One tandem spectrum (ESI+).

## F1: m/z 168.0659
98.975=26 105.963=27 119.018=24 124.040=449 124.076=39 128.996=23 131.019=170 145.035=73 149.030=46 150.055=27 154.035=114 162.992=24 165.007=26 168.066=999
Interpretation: Composition C8H10NO3+; not identified further. May be an in-source fragment. (p = 0.99). tR 22 s.
Peak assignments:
m/z 124.040 C6H6NO2+ (C2H4O lost)
m/z 124.076 C7H10NO+ (CO2 lost)
m/z 150.055 C8H8NO2+ (H2O lost)
m/z 168.066 precursor

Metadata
Source given for the study: Homo sapiens
Mass spectrometer: Q Exactive
Study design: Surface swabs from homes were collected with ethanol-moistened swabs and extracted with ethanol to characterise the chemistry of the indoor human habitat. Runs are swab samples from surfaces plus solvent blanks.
Setting: house
Extract: ethanol
Material: surface swab
Data set: Homechem LCMS data
